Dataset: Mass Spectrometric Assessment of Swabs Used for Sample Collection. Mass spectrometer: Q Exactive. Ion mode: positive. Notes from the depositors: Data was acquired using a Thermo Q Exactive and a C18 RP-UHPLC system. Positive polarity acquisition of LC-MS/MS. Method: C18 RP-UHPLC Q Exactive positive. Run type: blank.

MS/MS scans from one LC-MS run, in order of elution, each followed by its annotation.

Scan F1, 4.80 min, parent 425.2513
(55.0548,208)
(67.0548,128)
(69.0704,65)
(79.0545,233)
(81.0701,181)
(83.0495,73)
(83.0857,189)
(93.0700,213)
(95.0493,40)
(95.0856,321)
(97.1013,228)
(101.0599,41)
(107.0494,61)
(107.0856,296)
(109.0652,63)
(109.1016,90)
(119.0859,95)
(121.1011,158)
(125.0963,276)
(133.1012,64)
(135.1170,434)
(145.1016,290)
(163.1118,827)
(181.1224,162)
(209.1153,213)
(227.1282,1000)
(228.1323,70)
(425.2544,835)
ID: C23H37O7+; most likely C23H36O7 as [M+H]+. No structure assigned. (p = 0.76).
Peaks:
- 425.2544 C23H37O7+ (precursor)
- 227.1282 C12H19O4+
- 181.1224 C11H17O2+
- 163.1118 C11H15O+
- 145.1016 C11H13+
- 135.1170 C10H15+
- 133.1012 C10H13+
- 125.0963 C8H13O+
- 119.0859 C9H11+
- 109.1016 C8H13+
- 109.0652 C7H9O+
- 107.0856 C8H11+
- 107.0494 C7H7O+
- 101.0599 C5H9O2+
- 97.1013 C7H13+
- 95.0856 C7H11+
- 95.0493 C6H7O+
- 93.0700 C7H9+
- 83.0857 C6H11+
- 83.0495 C5H7O+
- 81.0701 C6H9+
- 79.0545 C6H7+
- 69.0704 C5H9+
- 67.0548 C5H7+
- 55.0548 C4H7+

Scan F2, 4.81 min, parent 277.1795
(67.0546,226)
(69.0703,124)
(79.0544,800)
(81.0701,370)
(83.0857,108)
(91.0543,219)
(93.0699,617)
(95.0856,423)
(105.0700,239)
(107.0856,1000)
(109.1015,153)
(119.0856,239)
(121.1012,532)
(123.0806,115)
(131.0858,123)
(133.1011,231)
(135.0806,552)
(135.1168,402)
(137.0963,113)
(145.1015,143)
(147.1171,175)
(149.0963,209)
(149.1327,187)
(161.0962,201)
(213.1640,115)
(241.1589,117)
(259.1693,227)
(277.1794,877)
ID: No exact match. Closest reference: FA 18:4;O ([M+H]+ 293.2111), shifted by -16.0313 (-CH4). Likely C17H24O3, observed as [M+H]+. The scaffold is a hypothesis.
Peaks:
- 277.1794 C17H25O3+ (precursor)
- 259.1693 C17H23O2+ loss of H2O
- 241.1589 C17H21O+ loss of 2 H2O
- 213.1640 C16H21+ loss of CH2O2 + H2O
- 161.0962 C11H13O+
- 149.0963 C10H13O+
- 147.1171 C11H15+
- 145.1015 C11H13+
- 137.0963 C9H13O+
- 135.1168 C10H15+
- 135.0806 C9H11O+
- 133.1011 C10H13+
- 131.0858 C10H11+
- 123.0806 C8H11O+
- 119.0856 C9H11+
- 109.1015 C8H13+
- 107.0856 C8H11+
- 105.0700 C8H9+
- 95.0856 C7H11+
- 93.0699 C7H9+
- 91.0543 C7H7+
- 83.0857 C6H11+
- 81.0701 C6H9+
- 79.0544 C6H7+
- 69.0703 C5H9+
- 67.0546 C5H7+

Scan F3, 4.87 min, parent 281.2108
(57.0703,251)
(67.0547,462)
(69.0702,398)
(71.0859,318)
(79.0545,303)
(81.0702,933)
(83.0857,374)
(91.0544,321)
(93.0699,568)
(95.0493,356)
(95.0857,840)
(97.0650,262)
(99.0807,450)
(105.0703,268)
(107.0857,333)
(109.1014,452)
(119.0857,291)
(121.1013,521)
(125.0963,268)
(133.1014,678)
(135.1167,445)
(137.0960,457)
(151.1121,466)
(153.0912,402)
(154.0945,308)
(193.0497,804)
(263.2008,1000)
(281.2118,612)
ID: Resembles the [M+H-H2O]+ spectrum of FA 18:2;O (m/z 279.2319); the precursor differs by +O -CH2. Ion formula C17H29O3+. Treat the relationship as a lead only.
Peaks:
- 281.2118 C17H29O3+ (precursor)
- 263.2008 C17H27O2+ loss of H2O
- 151.1121 C10H15O+
- 137.0960 C9H13O+
- 135.1167 C10H15+
- 133.1014 C10H13+
- 125.0963 C8H13O+
- 119.0857 C9H11+
- 109.1014 C8H13+
- 107.0857 C8H11+
- 105.0703 C8H9+
- 99.0807 C6H11O+
- 97.0650 C6H9O+
- 95.0857 C7H11+
- 95.0493 C6H7O+
- 93.0699 C7H9+
- 91.0544 C7H7+
- 83.0857 C6H11+
- 81.0702 C6H9+
- 79.0545 C6H7+
- 71.0859 C5H11+
- 69.0702 C5H9+
- 67.0547 C5H7+
- 57.0703 C4H9+

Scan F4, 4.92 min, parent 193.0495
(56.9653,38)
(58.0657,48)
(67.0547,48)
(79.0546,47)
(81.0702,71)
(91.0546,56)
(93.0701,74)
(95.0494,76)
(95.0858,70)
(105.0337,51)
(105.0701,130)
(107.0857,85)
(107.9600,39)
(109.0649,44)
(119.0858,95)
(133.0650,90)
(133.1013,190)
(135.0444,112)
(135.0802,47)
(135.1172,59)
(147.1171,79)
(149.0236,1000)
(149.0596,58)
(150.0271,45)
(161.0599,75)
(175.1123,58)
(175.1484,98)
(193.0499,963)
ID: The ion is C10H9O4+. (p = 1.00).
Structure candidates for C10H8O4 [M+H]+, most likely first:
- 3,4-dihydro-2,5-benzodioxocine-1,6-dione, O=C1OCCOC(=O)c2ccccc21, p=0.07
- 3,6-dioxabicyclo[6.2.2]dodeca-1(10),8,11-triene-2,7-dione, O=C1OCCOC(=O)c2ccc1cc2, p=0.03
- not listed, p=0.90
Peaks:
- 193.0499 C10H9O4+ (precursor)
- 149.0596 C9H9O2+ loss of CO2
- 149.0236 C8H5O3+ loss of C2H4O
- 135.0444 C8H7O2+ loss of C2H2O2
- 109.0649 C7H9O+ loss of C3O3
- 105.0701 C8H9+ loss of C2O4
- 105.0337 C7H5O+ loss of C3H4O3
- 95.0494 C6H7O+ loss of C4H2O3
- 93.0701 C7H9+ loss of C3O4
- 91.0546 C7H7+
- 79.0546 C6H7+

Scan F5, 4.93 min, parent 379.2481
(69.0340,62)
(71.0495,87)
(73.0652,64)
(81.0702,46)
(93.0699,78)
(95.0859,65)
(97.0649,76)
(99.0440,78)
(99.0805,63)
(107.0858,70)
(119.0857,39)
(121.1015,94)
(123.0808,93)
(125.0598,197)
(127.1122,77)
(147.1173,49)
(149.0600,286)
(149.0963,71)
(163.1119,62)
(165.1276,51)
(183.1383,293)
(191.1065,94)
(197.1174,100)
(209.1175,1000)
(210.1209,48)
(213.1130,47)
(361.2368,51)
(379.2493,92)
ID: The ion is C22H35O5+. (p = 1.00).
Peaks:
- 379.2493 C22H35O5+ (precursor)
- 361.2368 C22H33O4+ loss of H2O
- 213.1130 C11H17O4+
- 209.1175 C12H17O3+
- 197.1174 C11H17O3+
- 191.1065 C12H15O2+
- 183.1383 C11H19O2+
- 165.1276 C11H17O+
- 163.1119 C11H15O+
- 149.0963 C10H13O+
- 149.0600 C9H9O2+
- 147.1173 C11H15+
- 127.1122 C8H15O+
- 125.0598 C7H9O2+
- 123.0808 C8H11O+
- 107.0858 C8H11+
- 99.0805 C6H11O+
- 99.0440 C5H7O2+
- 97.0649 C6H9O+
- 95.0859 C7H11+
- 93.0699 C7H9+
- 81.0702 C6H9+
- 73.0652 C4H9O+
- 71.0495 C4H7O+
- 69.0340 C4H5O+

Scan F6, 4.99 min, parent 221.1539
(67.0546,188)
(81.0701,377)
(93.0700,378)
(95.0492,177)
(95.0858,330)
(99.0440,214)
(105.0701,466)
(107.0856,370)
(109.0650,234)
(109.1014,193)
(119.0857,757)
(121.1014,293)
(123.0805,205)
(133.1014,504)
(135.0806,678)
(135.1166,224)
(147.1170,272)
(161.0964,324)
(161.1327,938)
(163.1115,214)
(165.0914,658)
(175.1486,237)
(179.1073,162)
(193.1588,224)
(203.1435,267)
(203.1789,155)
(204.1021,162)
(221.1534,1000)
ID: The ion is C14H21O2+. (p = 1.00).
Peaks:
- 221.1534 C14H21O2+ (precursor)
- 203.1435 C14H19O+ loss of H2O
- 193.1588 C13H21O+ loss of CO
- 179.1073 C11H15O2+ loss of C3H6
- 175.1486 C13H19+ loss of CH2O2
- 165.0914 C10H13O2+ loss of C4H8
- 163.1115 C11H15O+ loss of C3H6O
- 161.1327 C12H17+ loss of C2H4O2
- 161.0964 C11H13O+ loss of C3H8O
- 147.1170 C11H15+ loss of C3H6O2
- 135.1166 C10H15+ loss of C4H6O2
- 135.0806 C9H11O+ loss of C5H10O
- 133.1014 C10H13+ loss of C4H8O2
- 123.0805 C8H11O+ loss of C6H10O
- 119.0857 C9H11+
- 109.1014 C8H13+
- 109.0650 C7H9O+
- 107.0856 C8H11+
- 105.0701 C8H9+
- 99.0440 C5H7O2+
- 95.0858 C7H11+
- 95.0492 C6H7O+
- 93.0700 C7H9+
- 81.0701 C6H9+
- 67.0546 C5H7+

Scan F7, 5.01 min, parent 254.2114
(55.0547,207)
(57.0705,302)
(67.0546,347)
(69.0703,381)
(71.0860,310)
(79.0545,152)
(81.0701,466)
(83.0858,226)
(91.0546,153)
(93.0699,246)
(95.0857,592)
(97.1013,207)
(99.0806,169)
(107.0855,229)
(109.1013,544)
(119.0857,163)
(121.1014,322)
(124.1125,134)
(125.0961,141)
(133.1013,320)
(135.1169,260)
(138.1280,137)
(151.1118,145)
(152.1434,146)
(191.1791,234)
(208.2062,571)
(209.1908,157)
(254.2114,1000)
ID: The ion is C15H28NO2+. (p = 1.00).
Peaks:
- 254.2114 C15H28NO2+ (precursor)
- 209.1908 C14H25O+ loss of CH3NO
- 208.2062 C14H26N+ loss of CH2O2
- 191.1791 C14H23+ loss of CH5NO2
- 152.1434 C10H18N+
- 151.1118 C10H15O+
- 138.1280 C9H16N+
- 135.1169 C10H15+
- 133.1013 C10H13+
- 125.0961 C8H13O+
- 124.1125 C8H14N+
- 119.0857 C9H11+
- 109.1013 C8H13+
- 107.0855 C8H11+
- 99.0806 C6H11O+
- 97.1013 C7H13+
- 95.0857 C7H11+
- 93.0699 C7H9+
- 91.0546 C7H7+
- 83.0858 C6H11+
- 81.0701 C6H9+
- 79.0545 C6H7+
- 71.0860 C5H11+
- 69.0703 C5H9+
- 67.0546 C5H7+
- 57.0705 C4H9+
- 55.0547 C4H7+

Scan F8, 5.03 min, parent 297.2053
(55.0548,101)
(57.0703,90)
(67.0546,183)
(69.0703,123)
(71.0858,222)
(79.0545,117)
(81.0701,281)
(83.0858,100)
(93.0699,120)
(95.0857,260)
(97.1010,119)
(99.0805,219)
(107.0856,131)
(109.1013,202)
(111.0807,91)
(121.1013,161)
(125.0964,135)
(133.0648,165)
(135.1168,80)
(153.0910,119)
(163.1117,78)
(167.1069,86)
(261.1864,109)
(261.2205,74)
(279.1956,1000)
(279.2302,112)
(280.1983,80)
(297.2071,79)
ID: Level 3: related to FA 18:3;O, with +O -CH2 (+1.9793 Da). That gives C17H28O4 ([M+H]+). Treat the relationship as a lead only.
Peaks:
- 297.2071 C17H29O4+ (precursor)
- 279.1956 C17H27O3+ loss of H2O
- 167.1069 C10H15O2+
- 163.1117 C11H15O+
- 153.0910 C9H13O2+
- 135.1168 C10H15+
- 133.0648 C9H9O+
- 125.0964 C8H13O+
- 111.0807 C7H11O+
- 109.1013 C8H13+
- 107.0856 C8H11+
- 99.0805 C6H11O+
- 97.1010 C7H13+
- 95.0857 C7H11+
- 93.0699 C7H9+
- 83.0858 C6H11+
- 81.0701 C6H9+
- 79.0545 C6H7+
- 71.0858 C5H11+
- 69.0703 C5H9+
- 67.0546 C5H7+
- 57.0703 C4H9+
- 55.0548 C4H7+

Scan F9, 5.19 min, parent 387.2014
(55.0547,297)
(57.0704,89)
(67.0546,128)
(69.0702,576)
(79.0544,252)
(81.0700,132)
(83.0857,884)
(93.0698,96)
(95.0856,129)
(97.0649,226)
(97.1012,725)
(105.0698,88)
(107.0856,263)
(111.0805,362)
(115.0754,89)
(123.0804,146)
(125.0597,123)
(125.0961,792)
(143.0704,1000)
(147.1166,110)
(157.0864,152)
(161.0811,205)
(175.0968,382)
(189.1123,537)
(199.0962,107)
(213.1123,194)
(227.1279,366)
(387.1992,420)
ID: The ion is C19H31O8+. (p = 0.96).
Peaks:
- 387.1992 C19H31O8+ (precursor)
- 227.1279 C12H19O4+
- 213.1123 C11H17O4+
- 199.0962 C10H15O4+
- 189.1123 C9H17O4+
- 175.0968 C8H15O4+
- 161.0811 C7H13O4+
- 157.0864 C8H13O3+
- 147.1166 C11H15+
- 143.0704 C7H11O3+
- 125.0961 C8H13O+
- 125.0597 C7H9O2+
- 123.0804 C8H11O+
- 115.0754 C6H11O2+
- 111.0805 C7H11O+
- 107.0856 C8H11+
- 105.0698 C8H9+
- 97.1012 C7H13+
- 97.0649 C6H9O+
- 95.0856 C7H11+
- 93.0698 C7H9+
- 83.0857 C6H11+
- 81.0700 C6H9+
- 79.0544 C6H7+
- 69.0702 C5H9+
- 67.0546 C5H7+
- 57.0704 C4H9+
- 55.0547 C4H7+

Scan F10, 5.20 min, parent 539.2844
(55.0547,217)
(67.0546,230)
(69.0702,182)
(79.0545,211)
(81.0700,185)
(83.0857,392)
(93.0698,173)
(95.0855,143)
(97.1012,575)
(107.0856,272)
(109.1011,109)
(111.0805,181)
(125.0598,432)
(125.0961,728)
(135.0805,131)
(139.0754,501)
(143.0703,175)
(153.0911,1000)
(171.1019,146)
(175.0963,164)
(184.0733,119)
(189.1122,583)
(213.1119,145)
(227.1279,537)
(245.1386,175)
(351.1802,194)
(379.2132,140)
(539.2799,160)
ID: The ion is C28H43O10+. (p = 0.93).
Peaks:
- 539.2799 C28H43O10+ (precursor)
- 379.2132 C21H31O6+
- 351.1802 C19H27O6+
- 245.1386 C12H21O5+
- 227.1279 C12H19O4+
- 213.1119 C11H17O4+
- 189.1122 C9H17O4+
- 184.0733 C9H12O4+•
- 175.0963 C8H15O4+
- 171.1019 C9H15O3+
- 153.0911 C9H13O2+
- 143.0703 C7H11O3+
- 139.0754 C8H11O2+
- 135.0805 C9H11O+
- 125.0961 C8H13O+
- 125.0598 C7H9O2+
- 111.0805 C7H11O+
- 109.1011 C8H13+
- 107.0856 C8H11+
- 97.1012 C7H13+
- 95.0855 C7H11+
- 93.0698 C7H9+
- 83.0857 C6H11+
- 81.0700 C6H9+
- 79.0545 C6H7+
- 69.0702 C5H9+
- 67.0546 C5H7+
- 55.0547 C4H7+

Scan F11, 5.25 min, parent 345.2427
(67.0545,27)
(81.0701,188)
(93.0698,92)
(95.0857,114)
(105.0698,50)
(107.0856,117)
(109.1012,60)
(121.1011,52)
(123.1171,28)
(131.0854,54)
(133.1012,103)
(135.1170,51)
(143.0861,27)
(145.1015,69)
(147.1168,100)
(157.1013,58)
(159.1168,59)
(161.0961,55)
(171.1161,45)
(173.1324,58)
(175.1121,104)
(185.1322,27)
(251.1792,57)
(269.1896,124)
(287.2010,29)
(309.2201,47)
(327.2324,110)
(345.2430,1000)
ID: The ion is C22H33O3+. Likely class: Steroids and steroid derivatives. (p = 1.00).
Structure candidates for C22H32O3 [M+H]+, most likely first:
- CC(C=O)C1CCC2C3C(=O)C=C4CC(O)CCC4(C)C3CCC12C (in silico), p=0.08
- CC(C=O)C1CCC2C3=CC=C4CC(O)(O)CCC4(C)C3CCC21C, p=0.03
- CC(C=O)C1CCC2C3=CC=C4CCCC(O)(O)C4(C)C3CCC21C, p=0.03
- not listed, p=0.86
Peaks:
- 345.2430 C22H33O3+ (precursor)
- 327.2324 C22H31O2+ loss of H2O
- 287.2010 C19H27O2+ loss of C3H6O
- 269.1896 C19H25O+ loss of C3H8O2
- 251.1792 C19H23+ loss of C3H10O3
- 185.1322 C14H17+
- 175.1121 C12H15O+
- 173.1324 C13H17+
- 171.1161 C13H15+
- 161.0961 C11H13O+
- 159.1168 C12H15+
- 157.1013 C12H13+
- 147.1168 C11H15+
- 145.1015 C11H13+
- 143.0861 C11H11+
- 135.1170 C10H15+
- 133.1012 C10H13+
- 131.0854 C10H11+
- 123.1171 C9H15+
- 109.1012 C8H13+
- 107.0856 C8H11+
- 105.0698 C8H9+
- 95.0857 C7H11+
- 93.0698 C7H9+
- 81.0701 C6H9+
- 67.0545 C5H7+

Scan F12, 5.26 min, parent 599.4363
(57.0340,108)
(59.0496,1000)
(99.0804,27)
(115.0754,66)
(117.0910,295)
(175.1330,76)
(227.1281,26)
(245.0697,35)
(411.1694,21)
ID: C30H62O11, seen as [M+H]+. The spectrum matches PPG (10), CC(O)COC(C)COC(C)COC(C)COC(C)COC(C)COC(C)COC(C)COC(C)COC(C)CO (MSI level 2). Isomers are not excluded. Class: Organic oxygen compounds > Organooxygen compounds.
Peaks:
- 175.1330 C9H19O3+
- 117.0910 C6H13O2+
- 115.0754 C6H11O2+
- 99.0804 C6H11O+
- 59.0496 C3H7O+
- 57.0340 C3H5O+

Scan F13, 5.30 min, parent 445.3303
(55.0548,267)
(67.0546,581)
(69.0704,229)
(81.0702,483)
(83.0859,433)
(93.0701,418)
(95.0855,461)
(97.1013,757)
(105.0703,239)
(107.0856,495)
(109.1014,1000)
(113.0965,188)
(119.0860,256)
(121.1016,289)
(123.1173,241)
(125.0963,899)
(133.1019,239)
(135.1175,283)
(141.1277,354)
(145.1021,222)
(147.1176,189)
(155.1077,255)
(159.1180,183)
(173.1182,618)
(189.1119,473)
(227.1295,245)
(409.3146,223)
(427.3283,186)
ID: The ion is C28H45O4+. (p = 0.99).
Peaks:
- 189.1119 C9H17O4+
- 173.1182 C9H17O3+
- 155.1077 C9H15O2+
- 147.1176 C11H15+
- 145.1021 C11H13+
- 141.1277 C9H17O+
- 135.1175 C10H15+
- 133.1019 C10H13+
- 125.0963 C8H13O+
- 123.1173 C9H15+
- 119.0860 C9H11+
- 113.0965 C7H13O+
- 109.1014 C8H13+
- 107.0856 C8H11+
- 105.0703 C8H9+
- 97.1013 C7H13+
- 95.0855 C7H11+
- 93.0701 C7H9+
- 83.0859 C6H11+
- 81.0702 C6H9+
- 69.0704 C5H9+
- 67.0546 C5H7+
- 55.0548 C4H7+

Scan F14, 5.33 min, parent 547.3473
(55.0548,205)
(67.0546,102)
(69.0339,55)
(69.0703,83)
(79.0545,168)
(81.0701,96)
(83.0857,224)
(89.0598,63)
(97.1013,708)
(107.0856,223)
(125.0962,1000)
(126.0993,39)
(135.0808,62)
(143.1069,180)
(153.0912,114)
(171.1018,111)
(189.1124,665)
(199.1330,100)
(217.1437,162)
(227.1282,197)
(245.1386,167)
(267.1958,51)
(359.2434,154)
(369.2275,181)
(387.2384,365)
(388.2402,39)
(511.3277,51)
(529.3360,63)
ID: C28H51O10+; most likely C28H50O10 as [M+H]+. No structure assigned. (p = 0.84).
Peaks:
- 529.3360 C28H49O9+ loss of H2O
- 511.3277 C28H47O8+ loss of 2 H2O
- 387.2384 C20H35O7+
- 369.2275 C20H33O6+
- 359.2434 C19H35O6+
- 267.1958 C16H27O3+
- 245.1386 C12H21O5+
- 227.1282 C12H19O4+
- 217.1437 C11H21O4+
- 199.1330 C11H19O3+
- 189.1124 C9H17O4+
- 171.1018 C9H15O3+
- 153.0912 C9H13O2+
- 143.1069 C8H15O2+
- 135.0808 C9H11O+
- 125.0962 C8H13O+
- 107.0856 C8H11+
- 97.1013 C7H13+
- 89.0598 C4H9O2+
- 83.0857 C6H11+
- 81.0701 C6H9+
- 79.0545 C6H7+
- 69.0703 C5H9+
- 69.0339 C4H5O+
- 67.0546 C5H7+
- 55.0548 C4H7+

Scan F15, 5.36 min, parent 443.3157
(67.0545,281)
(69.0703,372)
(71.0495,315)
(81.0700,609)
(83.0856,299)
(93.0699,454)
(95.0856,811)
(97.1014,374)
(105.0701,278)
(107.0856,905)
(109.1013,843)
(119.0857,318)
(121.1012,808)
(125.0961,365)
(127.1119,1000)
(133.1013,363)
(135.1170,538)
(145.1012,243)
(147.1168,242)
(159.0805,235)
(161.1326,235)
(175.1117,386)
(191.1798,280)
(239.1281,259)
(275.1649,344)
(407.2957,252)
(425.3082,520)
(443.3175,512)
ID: The ion is C28H43O4+. (p = 1.00).
Peaks:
- 443.3175 C28H43O4+ (precursor)
- 407.2957 C28H39O2+ loss of 2 H2O
- 275.1649 C17H23O3+
- 239.1281 C13H19O4+
- 191.1798 C14H23+
- 175.1117 C12H15O+
- 161.1326 C12H17+
- 159.0805 C11H11O+
- 147.1168 C11H15+
- 145.1012 C11H13+
- 135.1170 C10H15+
- 133.1013 C10H13+
- 127.1119 C8H15O+
- 125.0961 C8H13O+
- 119.0857 C9H11+
- 109.1013 C8H13+
- 107.0856 C8H11+
- 105.0701 C8H9+
- 97.1014 C7H13+
- 95.0856 C7H11+
- 93.0699 C7H9+
- 83.0856 C6H11+
- 81.0700 C6H9+
- 71.0495 C4H7O+
- 69.0703 C5H9+
- 67.0545 C5H7+

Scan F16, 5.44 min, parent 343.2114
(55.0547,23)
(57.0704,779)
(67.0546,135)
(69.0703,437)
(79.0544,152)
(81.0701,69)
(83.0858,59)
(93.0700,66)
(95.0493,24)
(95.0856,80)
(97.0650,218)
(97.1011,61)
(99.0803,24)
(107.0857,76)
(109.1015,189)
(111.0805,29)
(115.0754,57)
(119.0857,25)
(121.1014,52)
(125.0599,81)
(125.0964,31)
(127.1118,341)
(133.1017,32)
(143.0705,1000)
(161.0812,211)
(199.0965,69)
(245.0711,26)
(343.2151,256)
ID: The ion is C18H31O6+. (p = 0.93).
Peaks:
- 343.2151 C18H31O6+ (precursor)
- 199.0965 C10H15O4+
- 161.0812 C7H13O4+
- 143.0705 C7H11O3+
- 127.1118 C8H15O+
- 125.0599 C7H9O2+
- 115.0754 C6H11O2+
- 109.1015 C8H13+
- 107.0857 C8H11+
- 97.1011 C7H13+
- 97.0650 C6H9O+
- 95.0856 C7H11+
- 93.0700 C7H9+
- 83.0858 C6H11+
- 81.0701 C6H9+
- 79.0544 C6H7+
- 69.0703 C5H9+
- 67.0546 C5H7+
- 57.0704 C4H9+

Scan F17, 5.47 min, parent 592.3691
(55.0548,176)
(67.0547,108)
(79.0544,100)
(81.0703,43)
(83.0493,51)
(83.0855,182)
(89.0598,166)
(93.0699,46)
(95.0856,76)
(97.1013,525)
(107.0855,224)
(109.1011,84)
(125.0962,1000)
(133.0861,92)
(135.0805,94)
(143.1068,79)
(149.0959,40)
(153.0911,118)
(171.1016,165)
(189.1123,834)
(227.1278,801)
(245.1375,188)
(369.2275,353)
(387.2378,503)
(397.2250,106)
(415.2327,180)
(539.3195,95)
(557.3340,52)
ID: C29H54NO11+; most likely C29H50O11 as [M+NH4]+. No structure assigned. (p = 0.99).
Peaks:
- 557.3340 C29H49O10+ loss of H2O + NH3
- 539.3195 C29H47O9+ loss of 2 H2O + NH3
- 415.2327 C21H35O8+
- 387.2378 C20H35O7+
- 369.2275 C20H33O6+
- 245.1375 C12H21O5+
- 227.1278 C12H19O4+
- 189.1123 C9H17O4+
- 171.1016 C9H15O3+
- 153.0911 C9H13O2+
- 149.0959 C10H13O+
- 143.1068 C8H15O2+
- 135.0805 C9H11O+
- 133.0861 C6H13O3+
- 125.0962 C8H13O+
- 109.1011 C8H13+
- 107.0855 C8H11+
- 97.1013 C7H13+
- 95.0856 C7H11+
- 93.0699 C7H9+
- 89.0598 C4H9O2+
- 83.0855 C6H11+
- 83.0493 C5H7O+
- 81.0703 C6H9+
- 79.0544 C6H7+
- 67.0547 C5H7+
- 55.0548 C4H7+

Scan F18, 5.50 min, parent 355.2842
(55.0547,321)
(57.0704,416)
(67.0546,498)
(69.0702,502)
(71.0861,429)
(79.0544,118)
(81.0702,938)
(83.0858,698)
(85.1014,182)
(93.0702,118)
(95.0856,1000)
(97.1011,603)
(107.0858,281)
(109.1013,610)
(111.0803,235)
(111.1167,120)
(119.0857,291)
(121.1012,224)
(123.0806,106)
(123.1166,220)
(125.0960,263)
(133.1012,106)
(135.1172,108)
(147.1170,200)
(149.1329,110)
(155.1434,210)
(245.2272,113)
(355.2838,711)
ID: The ion is C21H39O4+. (p = 1.00).
Peaks:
- 355.2838 C21H39O4+ (precursor)
- 245.2272 C18H29+
- 155.1434 C10H19O+
- 149.1329 C11H17+
- 147.1170 C11H15+
- 135.1172 C10H15+
- 133.1012 C10H13+
- 125.0960 C8H13O+
- 123.1166 C9H15+
- 123.0806 C8H11O+
- 119.0857 C9H11+
- 111.1167 C8H15+
- 111.0803 C7H11O+
- 109.1013 C8H13+
- 107.0858 C8H11+
- 97.1011 C7H13+
- 95.0856 C7H11+
- 93.0702 C7H9+
- 85.1014 C6H13+
- 83.0858 C6H11+
- 81.0702 C6H9+
- 79.0544 C6H7+
- 71.0861 C5H11+
- 69.0702 C5H9+
- 67.0546 C5H7+
- 57.0704 C4H9+
- 55.0547 C4H7+

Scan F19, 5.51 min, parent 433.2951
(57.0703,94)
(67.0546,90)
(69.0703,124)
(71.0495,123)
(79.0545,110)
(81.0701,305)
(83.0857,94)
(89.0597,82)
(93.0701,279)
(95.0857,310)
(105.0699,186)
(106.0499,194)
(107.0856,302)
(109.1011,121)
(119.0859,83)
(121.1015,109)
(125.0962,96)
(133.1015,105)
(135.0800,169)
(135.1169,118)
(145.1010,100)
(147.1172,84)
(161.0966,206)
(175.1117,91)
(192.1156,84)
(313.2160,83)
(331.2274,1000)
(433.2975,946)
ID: The ion is C26H41O5+. (p = 0.97).
Peaks:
- 433.2975 C26H41O5+ (precursor)
- 331.2274 C21H31O3+
- 313.2160 C21H29O2+
- 175.1117 C12H15O+
- 161.0966 C11H13O+
- 147.1172 C11H15+
- 145.1010 C11H13+
- 135.1169 C10H15+
- 135.0800 C9H11O+
- 133.1015 C10H13+
- 125.0962 C8H13O+
- 119.0859 C9H11+
- 109.1011 C8H13+
- 107.0856 C8H11+
- 105.0699 C8H9+
- 95.0857 C7H11+
- 93.0701 C7H9+
- 83.0857 C6H11+
- 81.0701 C6H9+
- 79.0545 C6H7+
- 71.0495 C4H7O+
- 69.0703 C5H9+
- 67.0546 C5H7+
- 57.0703 C4H9+

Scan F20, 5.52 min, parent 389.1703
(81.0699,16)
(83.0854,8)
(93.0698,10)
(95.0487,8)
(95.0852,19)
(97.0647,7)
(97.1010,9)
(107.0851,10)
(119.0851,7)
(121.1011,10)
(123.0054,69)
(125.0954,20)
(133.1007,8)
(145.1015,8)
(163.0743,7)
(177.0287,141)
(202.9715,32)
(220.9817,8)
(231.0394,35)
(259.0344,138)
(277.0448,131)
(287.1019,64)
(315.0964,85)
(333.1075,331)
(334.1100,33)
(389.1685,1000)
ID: C16H31NaO7P+; most likely C16H31O7P as [M+Na]+. No structure assigned. Likely class: Organic phosphonic acids and derivatives. (p = 0.90).
Peaks:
- 389.1685 C16H31NaO7P+ (precursor)
- 333.1075 C12H23NaO7P+ loss of C4H8
- 315.0964 C12H21NaO6P+ loss of C4H10O
- 287.1019 C11H21NaO5P+
- 277.0448 C8H15NaO7P+
- 259.0344 C8H13NaO6P+
- 231.0394 C7H13NaO5P+
- 202.9715 C4H5NaO6P+
- 177.0287 C4H11NaO4P+
- 125.0954 C8H13O+
- 123.0054 C4H4NaO3+
- 95.0852 C7H11+
- 81.0699 C6H9+

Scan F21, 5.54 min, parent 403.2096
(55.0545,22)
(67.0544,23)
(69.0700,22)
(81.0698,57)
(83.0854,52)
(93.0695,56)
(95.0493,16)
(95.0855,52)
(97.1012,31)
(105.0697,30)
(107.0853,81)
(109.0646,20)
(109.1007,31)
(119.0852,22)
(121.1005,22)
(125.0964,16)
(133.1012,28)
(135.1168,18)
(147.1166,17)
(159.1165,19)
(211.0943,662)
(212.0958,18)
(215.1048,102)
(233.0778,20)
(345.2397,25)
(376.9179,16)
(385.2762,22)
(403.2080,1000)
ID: C21H32NaO6+; most likely C21H32O6 as [M+Na]+. No structure assigned. (p = 0.90).
Peaks:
- 403.2080 C21H32NaO6+ (precursor)
- 215.1048 C12H16NaO2+
- 211.0943 C9H16NaO4+
- 133.1012 C10H13+
- 109.1007 C8H13+
- 107.0853 C8H11+
- 105.0697 C8H9+
- 97.1012 C7H13+
- 95.0855 C7H11+
- 93.0695 C7H9+
- 83.0854 C6H11+
- 81.0698 C6H9+

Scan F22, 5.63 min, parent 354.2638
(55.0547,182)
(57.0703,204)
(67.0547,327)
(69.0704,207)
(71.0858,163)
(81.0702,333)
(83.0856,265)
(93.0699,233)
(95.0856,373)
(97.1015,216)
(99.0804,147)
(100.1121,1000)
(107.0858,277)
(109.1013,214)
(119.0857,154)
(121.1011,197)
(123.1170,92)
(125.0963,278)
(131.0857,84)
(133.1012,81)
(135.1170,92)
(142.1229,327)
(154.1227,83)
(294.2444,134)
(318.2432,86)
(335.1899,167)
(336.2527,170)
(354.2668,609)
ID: Level 3: related to FA 18:2;O, with +C2H3NO (+57.0215 Da). Ion C20H36NO4+, neutral C20H35NO4. The formula is firmer than the structure.
Peaks:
- 354.2668 C20H36NO4+ (precursor)
- 336.2527 C20H34NO3+ loss of H2O
- 318.2432 C20H32NO2+ loss of 2 H2O
- 154.1227 C9H16NO+
- 142.1229 C8H16NO+
- 135.1170 C10H15+
- 133.1012 C10H13+
- 131.0857 C10H11+
- 125.0963 C8H13O+
- 123.1170 C9H15+
- 119.0857 C9H11+
- 109.1013 C8H13+
- 107.0858 C8H11+
- 99.0804 C6H11O+
- 97.1015 C7H13+
- 95.0856 C7H11+
- 93.0699 C7H9+
- 83.0856 C6H11+
- 81.0702 C6H9+
- 71.0858 C5H11+
- 69.0704 C5H9+
- 67.0547 C5H7+
- 57.0703 C4H9+
- 55.0547 C4H7+
